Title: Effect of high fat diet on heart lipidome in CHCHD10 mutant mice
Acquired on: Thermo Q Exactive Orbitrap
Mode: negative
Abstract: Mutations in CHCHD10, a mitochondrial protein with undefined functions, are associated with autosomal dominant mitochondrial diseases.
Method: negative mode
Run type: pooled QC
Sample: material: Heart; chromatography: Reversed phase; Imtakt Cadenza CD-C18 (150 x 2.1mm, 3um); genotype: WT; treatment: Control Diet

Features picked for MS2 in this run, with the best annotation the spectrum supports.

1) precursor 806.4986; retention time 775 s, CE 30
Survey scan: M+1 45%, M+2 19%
vs [over 50%] | 303.2340; 152.9956 [C3H6O5P-]; 279.2334 [C18H31O2-]; 719.4623; 439.2244 [C23H36O6P-]
s [15 to 50%] | 78.9589 [O3P-]; 283.2650 [C18H35O2-]; 259.2446
m [4 to 15%] | 514.4061 [C36H52NO-]; 99.0730; 201.1461; 77.0662; 56.9684
Identity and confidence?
Level 3: PS 18:2_20:4 | C44H74NO10P | [M-H]-.

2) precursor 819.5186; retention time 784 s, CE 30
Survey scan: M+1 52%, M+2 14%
vs [over 50%] | 281.2485 [C18H33O2-]
s [15 to 50%] | 327.2326 [C22H31O2-]
m [4 to 15%] | 819.5200 [C46H76O10P- (precursor)]; 283.2430 [C21H31-]
w [up to 4%] | 152.9958; 279.2324; 281.2801; 506.5401
Annotation?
Level 3: PG 18:1_22:6 | C46H77O10P | [M-H]-.

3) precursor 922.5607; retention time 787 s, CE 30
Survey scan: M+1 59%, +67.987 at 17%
vs [over 50%] | 327.2331 [C22H31O2-]; 283.2433 [C21H31-]
s [15 to 50%] | 862.5341; 168.0429 [C4H11NO4P-]
m [4 to 15%] | 78.9589 [O3P-]; 552.3077; 229.1966 [C17H25-]; 224.0687 [C7H15NO5P-]; 59.0133 [C2H3O2-]; 453.7341
w [up to 4%] | 67.0554; 56.0876
Which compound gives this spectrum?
Head-group and chain ions give phosphatidylcholine: PC 22:6_22:6, C52H80NO8P, [M+HCOO]-.

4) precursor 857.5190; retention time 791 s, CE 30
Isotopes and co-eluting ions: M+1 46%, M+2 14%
vs [over 50%] | 279.2326 [C18H31O2-]
s [15 to 50%] | 241.0113 [C6H10O8P-]; 857.5116 [C45H78O13P- (precursor)]
m [4 to 15%] | 152.9956 [C3H6O5P-]; 78.9591 [O3P-]; 223.0002; 815.2708; 94.8945; 97.0382; 139.9900
Identity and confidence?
Lipid: PI 18:2_18:2 (C45H79O13P, [M-H]-).

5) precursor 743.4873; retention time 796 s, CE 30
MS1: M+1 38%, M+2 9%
vs [over 50%] | 279.2323 [C18H31O2-]; 253.2180 [C16H29O2-]
s [15 to 50%] | 743.4814 [C40H72O10P- (precursor)]
m [4 to 15%] | 517.7611; 574.4893; 426.4506; 448.2574; 61.0835
Best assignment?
Best ion formula, uncertain: C40H72O10P-.

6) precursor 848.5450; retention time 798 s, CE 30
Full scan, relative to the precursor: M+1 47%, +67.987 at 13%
vs [over 50%] | 303.2330 [C20H31O2-]; 277.2177 [C18H29O2-]
s [15 to 50%] | 788.5237 [C45H75NO8P- (loss of C2H4O2)]; 279.2322 [C18H31O2-]; 301.2180 [C20H29O2-]
m [4 to 15%] | 224.0695 [C7H15NO5P-]; 467.2773 [C22H44O8P-]; 259.2417; 126.9753; 292.8130; 168.0442; 78.9590 [O3P-]
w [up to 4%] | 225.7813; 166.9462; 343.0232; 194.9516; 159.0171
What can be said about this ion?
Fragments are those of a phosphatidylcholine. Mass fits PC 18:3_20:4, C46H78NO8P, as [M+HCOO]-.

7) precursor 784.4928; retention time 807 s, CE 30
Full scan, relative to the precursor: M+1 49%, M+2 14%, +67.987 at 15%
vs [over 50%] | 277.2177 [C18H29O2-]; 327.2330 [C22H31O2-]
s [15 to 50%] | 283.2423 [C21H31-]; 784.4880 [C45H71NO8P- (precursor)]
m [4 to 15%] | 140.0117 [C2H7NO4P-]; 196.0387 [C5H11NO5P-]; 78.9589 [O3P-]; 541.8799; 59.0134 [C2H3O2-]; 324.0439 [C17H11NO4P-]; 316.1936; 378.9169; 757.2789; 474.2578; 308.2306; 221.1382; 621.0020; 365.2227; 79.0317; 119.9972
w [up to 4%] | 50.0579
Which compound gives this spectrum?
[M-H]- of PE 18:3_22:6, C45H72NO8P (rule-based lipid annotation).

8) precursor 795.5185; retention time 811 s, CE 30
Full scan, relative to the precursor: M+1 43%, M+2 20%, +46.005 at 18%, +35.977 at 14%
vs [over 50%] | 281.2484 [C18H33O2-]; 303.2332 [C20H31O2-]
m [4 to 15%] | 655.1361; 305.2520; 293.1300; 526.6779; 499.0986; 250.1402; 279.2342; 100.8818; 171.9324; 52.0625
Best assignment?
Best ion formula, uncertain: C44H76O10P-.

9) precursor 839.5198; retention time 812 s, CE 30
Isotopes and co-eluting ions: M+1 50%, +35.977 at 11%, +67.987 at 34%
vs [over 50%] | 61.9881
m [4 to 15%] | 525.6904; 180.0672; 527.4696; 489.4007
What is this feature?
Unknown.

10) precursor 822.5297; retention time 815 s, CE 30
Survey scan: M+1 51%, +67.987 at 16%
vs [over 50%] | 227.2017 [C14H27O2-]; 327.2327 [C22H31O2-]; 762.5072 [C43H73NO8P- (loss of C2H4O2)]
s [15 to 50%] | 283.2431 [C21H31-]
m [4 to 15%] | 168.0432 [C4H11NO4P-]; 452.2769 [C21H43NO7P-]; 78.9589 [O3P-]; 224.0703; 229.1965 [C17H25-]
w [up to 4%] | 781.9600; 322.1184; 302.7567; 57.0341; 717.9359; 403.8818; 228.2047; 167.8031; 55.9444
Annotation?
Head-group and chain ions give phosphatidylcholine: PC 14:0_22:6, C44H76NO8P, [M+HCOO]-. Chain lengths come from the fragments; sn-positions and double-bond positions are open.

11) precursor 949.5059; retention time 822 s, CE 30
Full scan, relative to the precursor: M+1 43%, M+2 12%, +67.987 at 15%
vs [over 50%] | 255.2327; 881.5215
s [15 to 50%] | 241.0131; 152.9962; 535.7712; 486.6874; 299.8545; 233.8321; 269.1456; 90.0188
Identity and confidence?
No annotation.

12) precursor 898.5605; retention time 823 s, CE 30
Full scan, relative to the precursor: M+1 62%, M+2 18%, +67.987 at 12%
vs [over 50%] | 303.2331 [C20H31O2-]
s [15 to 50%] | 327.2335 [C22H31O2-]; 838.5413 [C49H77NO8P- (loss of C2H4O2)]
m [4 to 15%] | 283.2428 [C21H31-]; 224.0693 [C7H15NO5P-]; 168.0433 [C4H11NO4P-]; 259.2422 [C19H31-]; 78.9591 [O3P-]; 59.0136 [C2H3O2-]
w [up to 4%] | 552.3107
What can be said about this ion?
phosphatidylcholine; PC 20:4_22:6; C50H80NO8P; [M+HCOO]-.

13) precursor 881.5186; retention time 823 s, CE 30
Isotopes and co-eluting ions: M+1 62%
vs [over 50%] | 255.2331 [C16H31O2-]; 241.0117 [C6H10O8P-]; 881.5195 [C47H78O13P- (precursor)]
s [15 to 50%] | 152.9958 [C3H6O5P-]; 78.9590 [O3P-]; 327.2329 [C22H31O2-]; 391.2257 [C19H36O6P-]; 223.0010 [C6H8O7P-]; 283.2430 [C21H31-]
m [4 to 15%] | 553.2797 [C25H46O11P-]; 96.9697 [H2O4P-]; 259.0226 [C6H12O9P-]; 571.2884 [C25H48O12P-]; 297.0374 [C9H14O9P-]
w [up to 4%] | 241.0352; 97.9515; 331.2690
Identity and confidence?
PI 16:0_22:6, C47H79O13P, [M-H]-; phosphatidylinositol by its class-specific fragments. Co-elutes with 11, which gives this ion as a fragment: possibly formed in the source.

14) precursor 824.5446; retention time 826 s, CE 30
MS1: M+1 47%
vs [over 50%] | 279.2329 [C18H31O2-]
s [15 to 50%] | 277.2173 [C18H29O2-]; 764.5272
w [up to 4%] | 168.0442; 236.7341; 224.0723; 226.8962; 310.1186; 151.9503; 115.0395; 66.9294
Annotation?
Lipid: PC 18:2_18:3 (C44H78NO8P, [M+HCOO]-).

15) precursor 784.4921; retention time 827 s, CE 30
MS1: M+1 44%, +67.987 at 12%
vs [over 50%] | 277.2169 [C18H29O2-]
s [15 to 50%] | 327.2324 [C22H31O2-]; 283.2431 [C21H31-]
m [4 to 15%] | 140.0116 [C2H7NO4P-]; 563.6816; 508.1041; 125.0713; 279.2339; 343.7908; 75.1060; 107.1340; 229.2271; 59.0219; 50.8982; 59.9787
Best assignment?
Head-group and chain ions give phosphatidylethanolamine: PE 18:3_22:6, C45H72NO8P, [M-H]-.

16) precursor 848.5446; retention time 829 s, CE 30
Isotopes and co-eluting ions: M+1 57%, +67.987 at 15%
vs [over 50%] | 253.2172 [C16H29O2-]; 327.2328 [C22H31O2-]
s [15 to 50%] | 788.5247 [C45H75NO8P- (loss of C2H4O2)]; 283.2429 [C21H31-]
m [4 to 15%] | 478.2941 [C23H45NO7P-]; 168.0429 [C4H11NO4P-]; 78.9588 [O3P-]; 224.0690 [C7H15NO5P-]; 59.0133 [C2H3O2-]; 229.1961 [C17H25-]
w [up to 4%] | 789.5204; 253.2439
Best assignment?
Level 3: PC 16:1_22:6 | C46H78NO8P | [M+HCOO]-.

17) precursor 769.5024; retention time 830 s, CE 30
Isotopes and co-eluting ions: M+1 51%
vs [over 50%] | 279.2329 [C18H31O2-]
s [15 to 50%] | 769.5015 [C42H74O10P- (precursor)]
m [4 to 15%] | 152.9958 [C3H6O5P-]
w [up to 4%] | 78.9590
Identity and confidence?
Lipid: PG 18:2_18:2 (C42H75O10P, [M-H]-).

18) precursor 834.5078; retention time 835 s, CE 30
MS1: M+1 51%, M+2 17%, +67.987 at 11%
vs [over 50%] | 327.2334 [C22H31O2-]
s [15 to 50%] | 283.2436 [C21H31-]; 301.2627; 140.0119 [C2H7NO4P-]
m [4 to 15%] | 772.8376; 626.3972 [C37H57NO5P-]
Which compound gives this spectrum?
Lipid: PE 22:6_22:6 (C49H74NO8P, [M-H]-).

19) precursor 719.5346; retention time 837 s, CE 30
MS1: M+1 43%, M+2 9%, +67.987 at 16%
vs [over 50%] | 659.5132 [C36H72N2O6P- (loss of C2H4O2)]; 168.0430 [C4H11NO4P-]
s [15 to 50%] | 78.9589 [O3P-]
w [up to 4%] | 146.1713; 197.0093; 96.0793; 62.9634; 62.9598
What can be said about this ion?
sphingomyelin; SM 32:1;O2; C37H75N2O6P; [M+HCOO]-.

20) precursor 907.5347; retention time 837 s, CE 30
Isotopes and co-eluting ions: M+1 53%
vs [over 50%] | 281.2486 [C18H33O2-]
s [15 to 50%] | 241.0120 [C6H10O8P-]; 907.5349 [C49H80O13P- (precursor)]; 78.9590 [O3P-]; 327.2338 [C22H31O2-]; 152.9958 [C3H6O5P-]
m [4 to 15%] | 283.2433 [C21H31-]; 417.2399 [C21H38O6P-]; 579.2943 [C27H48O11P-]; 223.0016 [C6H8O7P-]; 279.2332 [C18H31O2-]; 96.9694 [H2O4P-]; 773.3019; 501.5850
w [up to 4%] | 746.5014; 284.7395
Which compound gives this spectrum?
phosphatidylinositol; PI 18:1_22:6; C49H81O13P; [M-H]-. Double-bond positions are not determined.
